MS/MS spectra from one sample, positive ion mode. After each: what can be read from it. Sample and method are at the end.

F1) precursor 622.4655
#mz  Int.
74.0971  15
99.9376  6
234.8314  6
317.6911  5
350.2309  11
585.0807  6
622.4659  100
No confident match or formula. RT 12.4 min.

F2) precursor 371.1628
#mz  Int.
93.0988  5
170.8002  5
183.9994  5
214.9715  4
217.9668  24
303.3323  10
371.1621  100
No annotation. RT 12.5 min.

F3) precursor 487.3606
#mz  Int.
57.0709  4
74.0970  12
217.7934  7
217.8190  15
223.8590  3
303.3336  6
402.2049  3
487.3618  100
Not annotated. RT 12.6 min.

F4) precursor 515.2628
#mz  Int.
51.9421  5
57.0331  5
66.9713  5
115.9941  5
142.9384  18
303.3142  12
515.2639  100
Unassigned. RT 12.7 min.

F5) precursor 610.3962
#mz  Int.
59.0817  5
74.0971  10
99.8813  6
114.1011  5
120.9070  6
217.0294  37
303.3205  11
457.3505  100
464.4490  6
Not annotated. RT 12.7 min.

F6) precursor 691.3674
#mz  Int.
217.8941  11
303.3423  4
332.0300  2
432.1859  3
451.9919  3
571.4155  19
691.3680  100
Not annotated. RT 12.7 min.

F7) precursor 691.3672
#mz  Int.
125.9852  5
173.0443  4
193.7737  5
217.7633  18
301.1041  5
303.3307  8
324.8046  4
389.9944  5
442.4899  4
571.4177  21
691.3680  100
Unknown. RT 12.8 min.

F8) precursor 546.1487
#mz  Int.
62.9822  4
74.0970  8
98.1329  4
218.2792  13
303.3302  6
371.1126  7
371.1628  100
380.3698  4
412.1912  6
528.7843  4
Unknown. RT 12.9 min.

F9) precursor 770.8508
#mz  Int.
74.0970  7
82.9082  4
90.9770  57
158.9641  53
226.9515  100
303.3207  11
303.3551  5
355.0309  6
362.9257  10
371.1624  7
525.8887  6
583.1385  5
No confident match or formula. RT 13.0 min.

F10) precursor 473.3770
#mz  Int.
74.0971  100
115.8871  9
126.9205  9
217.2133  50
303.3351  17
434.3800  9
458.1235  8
Unassigned. RT 13.1 min.

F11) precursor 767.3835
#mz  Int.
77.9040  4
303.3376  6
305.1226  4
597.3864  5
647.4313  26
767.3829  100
Not annotated. RT 13.1 min.

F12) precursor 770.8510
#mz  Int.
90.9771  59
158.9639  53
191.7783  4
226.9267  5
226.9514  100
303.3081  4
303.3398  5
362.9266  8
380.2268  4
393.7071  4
No confident match or formula. RT 13.1 min.

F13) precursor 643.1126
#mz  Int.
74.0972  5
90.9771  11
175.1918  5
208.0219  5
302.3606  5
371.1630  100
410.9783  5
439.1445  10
Unassigned. RT 13.1 min.

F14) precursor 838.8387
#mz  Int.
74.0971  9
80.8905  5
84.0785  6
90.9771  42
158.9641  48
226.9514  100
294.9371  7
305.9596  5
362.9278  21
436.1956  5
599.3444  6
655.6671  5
Unknown. RT 13.1 min.

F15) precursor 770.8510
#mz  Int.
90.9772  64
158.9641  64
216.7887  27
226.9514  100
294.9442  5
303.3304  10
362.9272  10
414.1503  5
Unknown. RT 13.2 min.

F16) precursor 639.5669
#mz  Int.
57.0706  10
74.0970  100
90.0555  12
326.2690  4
Not annotated. RT 13.4 min.

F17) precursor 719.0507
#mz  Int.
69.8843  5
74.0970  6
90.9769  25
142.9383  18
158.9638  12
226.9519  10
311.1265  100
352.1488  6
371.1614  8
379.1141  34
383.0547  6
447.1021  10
No confident match or formula. RT 13.5 min.

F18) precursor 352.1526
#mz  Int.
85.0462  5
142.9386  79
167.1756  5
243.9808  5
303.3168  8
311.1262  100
No confident match or formula. RT 13.6 min.

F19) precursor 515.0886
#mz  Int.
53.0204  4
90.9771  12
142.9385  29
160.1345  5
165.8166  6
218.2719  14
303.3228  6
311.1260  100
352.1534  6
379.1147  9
Not annotated. RT 13.6 min.

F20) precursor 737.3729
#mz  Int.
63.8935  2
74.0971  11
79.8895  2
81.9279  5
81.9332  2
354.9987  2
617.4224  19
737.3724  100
Unassigned. RT 13.6 min.

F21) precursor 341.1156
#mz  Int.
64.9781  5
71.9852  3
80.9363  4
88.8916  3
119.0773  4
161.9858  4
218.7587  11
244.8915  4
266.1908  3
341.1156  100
Not annotated. RT 13.6 min.

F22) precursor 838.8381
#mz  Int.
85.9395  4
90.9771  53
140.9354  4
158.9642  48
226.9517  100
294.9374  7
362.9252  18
Unassigned. RT 13.7 min.

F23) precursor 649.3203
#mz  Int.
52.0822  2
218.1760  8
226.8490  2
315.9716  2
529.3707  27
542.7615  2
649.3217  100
No annotation. RT 13.9 min.

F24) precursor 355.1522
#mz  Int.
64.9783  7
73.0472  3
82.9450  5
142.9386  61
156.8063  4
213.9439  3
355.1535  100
Not annotated. RT 13.9 min.

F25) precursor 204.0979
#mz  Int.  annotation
72.0450  35  C3H6NO+ (loss of C4H8N2O3)
73.0290  73  C3H5O2+ (loss of C4H9N3O2)
86.0719  3  C3H8N3+ (loss of C4H6O4)
90.0555  40  C3H8NO2+ (loss of C4H6N2O2)
132.0769  24  C4H10N3O2+ (loss of C3H4O2)
158.0924  9  C6H12N3O2+ (loss of CH2O2)
204.0979  100  C7H14N3O4+ precursor
Ion formula probably C7H14N3O4+. Confidence 0.82. RT 13.9 min.

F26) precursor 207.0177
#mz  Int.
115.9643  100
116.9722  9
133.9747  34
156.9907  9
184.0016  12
No confident match or formula. RT 14.0 min.

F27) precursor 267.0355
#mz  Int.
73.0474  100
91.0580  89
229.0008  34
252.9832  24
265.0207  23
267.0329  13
Unassigned. RT 14.1 min.

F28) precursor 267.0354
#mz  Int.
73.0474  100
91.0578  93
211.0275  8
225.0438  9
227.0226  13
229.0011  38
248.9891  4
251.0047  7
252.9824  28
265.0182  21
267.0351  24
Unassigned. RT 14.2 min.

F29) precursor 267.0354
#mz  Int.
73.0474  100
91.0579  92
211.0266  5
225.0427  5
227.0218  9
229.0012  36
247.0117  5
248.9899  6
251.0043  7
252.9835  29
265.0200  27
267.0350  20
No annotation. RT 14.3 min.

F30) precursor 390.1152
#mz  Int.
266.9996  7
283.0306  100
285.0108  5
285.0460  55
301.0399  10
No confident match or formula. RT 14.4 min.

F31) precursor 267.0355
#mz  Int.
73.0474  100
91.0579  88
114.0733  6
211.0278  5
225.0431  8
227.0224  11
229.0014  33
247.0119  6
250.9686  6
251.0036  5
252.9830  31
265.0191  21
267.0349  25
No confident match or formula. RT 14.5 min.

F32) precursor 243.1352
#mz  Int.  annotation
161.0822  100  C8H9N4+ (loss of C4H6N2)
179.0933  18
189.9589  6
202.1089  92  C10H12N5+ (loss of C2H3N)
220.1200  20
The ion is C12H15N6+. Another ion of the same compound would help confirm this. Confidence 0.98. RT 14.7 min.

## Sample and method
Source given for the study: environmental samples
MS platform: Q Exactive HF
Preparation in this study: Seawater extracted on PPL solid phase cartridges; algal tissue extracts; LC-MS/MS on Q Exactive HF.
Water position: Mid_water
Extract: PPL solid phase extraction
Material: seawater dissolved organic matter
Setting: kelp forest site 1
Data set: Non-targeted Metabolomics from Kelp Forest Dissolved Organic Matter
